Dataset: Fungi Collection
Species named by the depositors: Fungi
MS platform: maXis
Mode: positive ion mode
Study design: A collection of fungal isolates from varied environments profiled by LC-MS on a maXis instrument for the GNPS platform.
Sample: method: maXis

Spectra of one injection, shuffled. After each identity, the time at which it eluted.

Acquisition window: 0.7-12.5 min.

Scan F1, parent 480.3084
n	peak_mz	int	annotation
1	339.2849	100
2	340.2917	32
3	308.2830	8
4	341.2528	7
5	341.3047	6	C21H41O3+ (loss of C2H6NO4P)
6	337.2697	6	C21H37O3+ (loss of C2H10NO4P)
7	265.2431	5
-> lysophosphatidylethanolamine; LPE 18:1; C23H46NO7P; [M+H]+. The chain is known only by its carbons and double bonds. Elutes at 6.9 min.

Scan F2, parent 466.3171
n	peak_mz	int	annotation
1	412.2838	100	C26H38NO3+ (loss of 3 H2O)
2	430.2943	64	C26H40NO4+ (loss of 2 H2O)
3	337.2530	44	C24H33O+ (loss of C2H11NO5)
4	413.2869	38
5	431.2999	21
6	199.1512	19
7	209.1331	17	C16H17+
8	227.1434	16	C16H19O+
9	213.1646	16	C16H21+
10	159.1175	15	C12H15+
11	448.3091	15	C26H42NO5+ (loss of H2O)
12	211.1482	14	C16H19+
13	319.2368	14
14	158.0810	12	C7H12NO3+ from *C(C)CCC(=O)NCC(=O)O
-> Level 2: glycocholic acid | C26H43NO6 | [M+H]+ | CC(CCC(=O)NCC(=O)O)C1CCC2C3C(O)CC4CC(O)CCC4(C)C3CC(O)C12C. Elutes at 4.3 min.

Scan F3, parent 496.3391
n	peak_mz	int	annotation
1	496.3402	100	C24H51NO7P+ precursor
2	184.0757	60	C12H10NO+
3	313.2686	13
4	124.9976	12
5	163.0105	10
6	104.1070	10	C5H14NO+
7	479.3364	9
8	258.1156	8
9	185.0737	6
10	478.2695	5
11	478.3204	5
-> Ion formula C24H51NO7P+; adduct and structure open. Elutes at 6.9 min.

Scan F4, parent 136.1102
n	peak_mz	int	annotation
1	136.1113	100	C9H14N+ precursor
2	121.0878	40
3	120.0807	15	C8H10N+ (loss of CH4)
4	134.0984	15
5	122.0872	8
6	94.0649	5	C6H8N+ (loss of C3H6)
7	106.0669	5
-> Ion formula C9H14N+; adduct and structure open. Elutes at 9.4 min.

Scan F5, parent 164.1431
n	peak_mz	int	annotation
1	164.1441	100	C11H18N+ precursor
2	135.1033	60
3	134.0945	29
4	149.1209	15
5	120.0834	12
6	121.0895	11
7	136.1074	7
8	150.1241	5
9	148.1121	5	C10H14N+ (loss of CH4)
10	162.1192	4
-> Likely formula C11H17N ([M+H]+, ion C11H18N+). Elutes at 10.1 min.

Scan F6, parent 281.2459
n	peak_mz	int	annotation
1	263.2362	100	C18H31O+ (loss of H2O)
2	245.2263	36	C18H29+ (loss of 2 H2O)
3	175.1490	34
4	165.1587	29
5	161.1292	25
6	111.1168	23	C8H15+ (loss of C10H18O2)
7	163.1455	22
8	149.1333	21	C11H17+ (loss of C7H16O2)
9	179.1432	21	C12H19O+ (loss of C6H14O)
10	125.1318	20	C9H17+ (loss of C9H16O2)
11	265.2439	16
12	151.1141	16
13	137.0948	16	C9H13O+ (loss of C9H20O)
14	151.1443	16
-> Ion formula C18H33O2+; adduct and structure open. Elutes at 8.9 min.
